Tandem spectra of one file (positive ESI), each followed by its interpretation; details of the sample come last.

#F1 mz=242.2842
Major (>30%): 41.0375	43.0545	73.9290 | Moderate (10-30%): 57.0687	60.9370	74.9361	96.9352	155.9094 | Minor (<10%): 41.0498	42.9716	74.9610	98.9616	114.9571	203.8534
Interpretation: Composition C16H36N+; not identified further. Class: Organonitrogen compounds. (p = 0.99). RT = 9.9 min.
Assigned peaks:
  57.0687 = C4H9+
  43.0545 = C3H7+
  41.0375 = C3H5+

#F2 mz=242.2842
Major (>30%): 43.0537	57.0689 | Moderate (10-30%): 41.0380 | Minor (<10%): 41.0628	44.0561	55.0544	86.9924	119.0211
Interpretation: Composition C16H36N+; not identified further. Class: Organonitrogen compounds. (p = 1.00). RT = 9.8 min.
Assigned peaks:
  57.0689 = C4H9+
  55.0544 = C4H7+
  43.0537 = C3H7+
  41.0380 = C3H5+

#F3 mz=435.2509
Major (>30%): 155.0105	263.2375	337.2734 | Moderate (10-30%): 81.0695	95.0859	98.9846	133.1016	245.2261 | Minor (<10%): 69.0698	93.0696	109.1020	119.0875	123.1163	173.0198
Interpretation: Likely formula C21H39O7P ([M+H]+, ion C21H40O7P+). Class: Glycerophospholipids. (p = 0.92). RT = 5.6 min.
Assigned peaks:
  337.2734 = C21H37O3+ (loss of H3PO4)
  245.2261 = C18H29+
  173.0198 = C3H10O6P+
  155.0105 = C3H8O5P+
  133.1016 = C10H13+
  123.1163 = C9H15+
  98.9846 = H4O4P+
  95.0859 = C7H11+
  93.0696 = C7H9+
  81.0695 = C6H9+
  69.0698 = C5H9+

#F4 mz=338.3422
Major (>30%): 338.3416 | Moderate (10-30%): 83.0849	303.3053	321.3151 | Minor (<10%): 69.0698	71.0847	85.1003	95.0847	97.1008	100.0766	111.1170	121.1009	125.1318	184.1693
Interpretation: Likely formula C22H43NO ([M+H]+, ion C22H44NO+). Class: Fatty Acyls. (p = 0.95). RT = 6.1 min.
Assigned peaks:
  338.3416 = C22H44NO+ (precursor)
  321.3151 = C22H41O+ (loss of NH3)
  184.1693 = C11H22NO+
  125.1318 = C9H17+
  121.1009 = C9H13+
  111.1170 = C8H15+
  97.1008 = C7H13+
  95.0847 = C7H11+
  85.1003 = C6H13+
  83.0849 = C6H11+
  71.0847 = C5H11+
  69.0698 = C5H9+

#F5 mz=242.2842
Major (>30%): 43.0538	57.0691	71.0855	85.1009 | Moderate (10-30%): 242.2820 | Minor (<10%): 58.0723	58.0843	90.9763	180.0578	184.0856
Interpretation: Composition C16H36N+; not identified further. Class: Organonitrogen compounds. (p = 1.00). RT = 9.8 min.
Assigned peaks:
  242.2820 = C16H36N+ (precursor)
  85.1009 = C6H13+
  71.0855 = C5H11+
  57.0691 = C4H9+
  43.0538 = C3H7+

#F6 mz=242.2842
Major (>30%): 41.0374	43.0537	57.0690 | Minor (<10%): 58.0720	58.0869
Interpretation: Composition C16H36N+; not identified further. Class: Organonitrogen compounds. (p = 1.00). RT = 9.8 min.
Assigned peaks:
  57.0690 = C4H9+
  43.0537 = C3H7+

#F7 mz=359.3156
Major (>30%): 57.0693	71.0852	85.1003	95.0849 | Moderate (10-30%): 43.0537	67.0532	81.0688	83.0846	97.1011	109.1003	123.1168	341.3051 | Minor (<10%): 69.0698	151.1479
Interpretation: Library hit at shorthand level: MG 18:0 | C21H42O4 | [M+H]+. Compound class: monoacylglycerol. RT = 5.3 min.
Assigned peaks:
  341.3051 = C21H41O3+ (loss of H2O)
  151.1479 = C11H19+
  123.1168 = C9H15+
  109.1003 = C8H13+
  97.1011 = C7H13+
  95.0849 = C7H11+
  85.1003 = C6H13+
  83.0846 = C6H11+
  81.0688 = C6H9+
  71.0852 = C5H11+
  69.0698 = C5H9+
  67.0532 = C5H7+
  57.0693 = C4H9+

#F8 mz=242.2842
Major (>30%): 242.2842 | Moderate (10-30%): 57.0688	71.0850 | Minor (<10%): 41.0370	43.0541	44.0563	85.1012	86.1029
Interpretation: Composition C16H36N+; not identified further. Class: Organonitrogen compounds. (p = 1.00). RT = 9.8 min.
Assigned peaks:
  242.2842 = C16H36N+ (precursor)
  85.1012 = C6H13+
  71.0850 = C5H11+
  57.0688 = C4H9+
  43.0541 = C3H7+

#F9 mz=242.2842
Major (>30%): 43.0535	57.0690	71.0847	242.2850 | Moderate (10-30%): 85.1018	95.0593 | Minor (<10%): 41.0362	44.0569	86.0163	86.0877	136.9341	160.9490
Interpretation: Composition C16H36N+; not identified further. Class: Organonitrogen compounds. (p = 1.00). RT = 9.8 min.
Assigned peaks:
  242.2850 = C16H36N+ (precursor)
  85.1018 = C6H13+
  71.0847 = C5H11+
  57.0690 = C4H9+
  43.0535 = C3H7+

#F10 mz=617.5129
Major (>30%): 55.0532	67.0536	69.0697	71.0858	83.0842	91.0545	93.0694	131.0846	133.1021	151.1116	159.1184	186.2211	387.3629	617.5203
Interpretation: Composition C39H69O5+; not identified further. (p = 0.92). RT = 6.5 min.
Assigned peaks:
  151.1116 = C10H15O+
  131.0846 = C10H11+
  93.0694 = C7H9+
  91.0545 = C7H7+
  71.0858 = C5H11+
  69.0697 = C5H9+
  67.0536 = C5H7+
  55.0532 = C4H7+

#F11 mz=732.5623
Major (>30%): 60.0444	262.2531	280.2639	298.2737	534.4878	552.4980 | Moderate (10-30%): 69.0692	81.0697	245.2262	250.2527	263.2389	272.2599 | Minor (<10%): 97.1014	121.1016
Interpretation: Likely formula C40H77NO10 ([M+H]+, ion C40H78NO10+). Class: Sphingolipids. (p = 0.98). RT = 5.8 min.
Assigned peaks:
  552.4980 = C34H66NO4+
  534.4878 = C34H64NO3+
  298.2737 = C18H36NO2+
  250.2527 = C17H32N+
  245.2262 = C18H29+
  121.1016 = C9H13+
  97.1014 = C7H13+
  81.0697 = C6H9+
  69.0692 = C5H9+
  60.0444 = C2H6NO+

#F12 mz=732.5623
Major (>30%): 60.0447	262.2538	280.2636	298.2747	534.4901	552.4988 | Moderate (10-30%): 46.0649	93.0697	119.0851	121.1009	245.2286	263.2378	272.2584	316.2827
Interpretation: Likely formula C40H77NO10 ([M+H]+, ion C40H78NO10+). Class: Sphingolipids. (p = 0.96). RT = 5.8 min.
Assigned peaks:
  552.4988 = C34H66NO4+
  316.2827 = C18H38NO3+
  272.2584 = C16H34NO2+
  121.1009 = C9H13+
  119.0851 = C9H11+
  93.0697 = C7H9+
  60.0447 = C2H6NO+
  46.0649 = C2H8N+

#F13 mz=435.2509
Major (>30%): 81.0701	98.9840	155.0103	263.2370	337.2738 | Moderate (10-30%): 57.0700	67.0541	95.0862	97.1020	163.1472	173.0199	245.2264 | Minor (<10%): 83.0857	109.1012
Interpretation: Likely formula C21H39O7P ([M+H]+, ion C21H40O7P+). Class: Glycerophospholipids. (p = 0.92). RT = 5.5 min.
Assigned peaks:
  337.2738 = C21H37O3+ (loss of H3PO4)
  263.2370 = C18H31O+
  245.2264 = C18H29+
  173.0199 = C3H10O6P+
  163.1472 = C12H19+
  155.0103 = C3H8O5P+
  109.1012 = C8H13+
  98.9840 = H4O4P+
  95.0862 = C7H11+
  83.0857 = C6H11+
  81.0701 = C6H9+
  67.0541 = C5H7+
  57.0700 = C4H9+

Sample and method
Source: Thapsia garganica
Preparation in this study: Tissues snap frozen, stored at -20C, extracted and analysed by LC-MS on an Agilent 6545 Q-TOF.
Title: Thapsia Chemical Defense
